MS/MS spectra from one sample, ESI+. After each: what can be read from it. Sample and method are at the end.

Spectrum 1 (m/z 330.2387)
{57.0706 : 75 [C4H9+], 74.0971 : 999 [C4H12N+], 114.0917 : 625 [C6H12NO+], 203.0228 : 38, 240.1230 : 193, 257.1498 : 138 [C12H21N2O4+]}
ID: Ion formula C16H32N3O4+; adduct and structure open. Class: Carboxylic acids and derivatives. (p = 0.94). RT 105 s.

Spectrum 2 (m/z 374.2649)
{70.0658 : 224 [C4H8N+], 112.0761 : 226 [C6H10NO+], 114.0917 : 999 [C6H12NO+], 132.1020 : 153 [C6H14NO2+], 226.1439 : 303 [C12H20NO3+], 243.1701 : 219, 244.1545 : 99 [C12H22NO4+], 261.1809 : 144 [C12H25N2O4+], 356.2540 : 286, 374.2652 : 771 [precursor]}
ID: Ion C18H36N3O5+, likely [M+H]+ of C18H35N3O5; structure open. (p = 0.97). RT 103 s.

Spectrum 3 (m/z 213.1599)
{55.0549 : 24, 69.0705 : 66 [C5H9+], 71.0862 : 70 [C5H11+], 72.0814 : 76 [C4H10N+], 96.0812 : 104 [C6H10N+], 97.0650 : 46 [C6H9O+], 100.0762 : 54 [C5H10NO+], 114.0917 : 779 [C6H12NO+], 213.1597 : 999 [precursor]}
ID: Ion formula C11H21N2O2+; adduct and structure open. (p = 0.99). RT 101 s.

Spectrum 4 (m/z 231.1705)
{55.0550 : 51 [C4H7+], 83.0497 : 27, 96.0813 : 27, 101.0601 : 36, 114.0916 : 999 [C6H12NO+], 131.1181 : 223 [C6H15N2O+], 213.1598 : 166 [C11H21N2O2+], 214.1438 : 97 [C11H20NO3+], 231.1705 : 51 [precursor]}
ID: Ion formula C11H23N2O3+; adduct and structure open. (p = 0.96). RT 98 s.

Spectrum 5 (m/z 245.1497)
{69.0705 : 51 [C5H9+], 96.0812 : 116 [C6H10N+], 100.0761 : 664 [C5H10NO+], 114.0555 : 87 [C5H8NO2+], 114.0916 : 999 [C6H12NO+], 200.1281 : 67 [C10H18NO3+], 210.1125 : 134 [C11H16NO3+], 227.1387 : 71, 228.1228 : 96, 228.1592 : 72}
ID: Ion formula C11H21N2O4+; adduct and structure open. (p = 1.00). RT 102 s.

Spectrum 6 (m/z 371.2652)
{96.0813 : 164 [C6H10N+], 113.1077 : 69 [C6H13N2+], 114.0916 : 999 [C6H12NO+], 128.0709 : 116 [C6H10NO2+], 131.1181 : 81 [C6H15N2O+], 224.1285 : 89 [C12H18NO3+], 241.1546 : 240 [C12H21N2O3+], 258.1812 : 98 [C12H24N3O3+], 353.2545 : 63, 371.2645 : 146 [precursor]}
ID: Ion C18H35N4O4+, likely [M+H]+ of C18H34N4O4; structure open. (p = 0.94). RT 104 s.
Candidates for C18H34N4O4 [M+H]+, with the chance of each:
  NC(=O)CCCCCNC(=O)CCCCC(=O)NCCCCCC(N)=O (in silico) 0.07
  NC(=O)CCCCCNC(=O)CCCCCNC(=O)CCCCC(N)=O (in silico) 0.04
  other 0.89

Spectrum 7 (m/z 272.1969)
{69.0704 : 101 [C5H9+], 96.0813 : 257 [C6H10N+], 100.0761 : 120 [C5H10NO+], 111.0443 : 92 [C6H7O2+], 114.0917 : 999 [C6H12NO+], 128.0707 : 195 [C6H10NO2+], 141.1025 : 128 [C7H13N2O+], 228.1597 : 321 [C12H22NO3+], 255.1689 : 99, 272.1963 : 476 [precursor]}
ID: Ion C13H26N3O3+, likely [M+H]+ of C13H25N3O3; structure open. (p = 0.77). RT 99 s.

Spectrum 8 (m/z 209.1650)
{69.0705 : 168 [C5H9+], 79.0548 : 52 [C6H7+], 96.0812 : 999 [C6H10N+], 113.1077 : 257 [C6H13N2+], 114.0916 : 20, 190.1311 : 42, 191.1336 : 28, 209.1644 : 464 [precursor]}
ID: Ion formula C12H21N2O+; adduct and structure open. (p = 0.99). RT 102 s.

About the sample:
Source given for the study: environmental samples
MS platform: Q Exactive HF
Preparation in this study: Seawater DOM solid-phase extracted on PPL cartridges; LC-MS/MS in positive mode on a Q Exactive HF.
Method: LC-MS/MS positive mode, Q Exactive HF
Extract: PPL solid-phase extraction
Setting: incubation experiment E1
Material: seawater dissolved organic matter
Data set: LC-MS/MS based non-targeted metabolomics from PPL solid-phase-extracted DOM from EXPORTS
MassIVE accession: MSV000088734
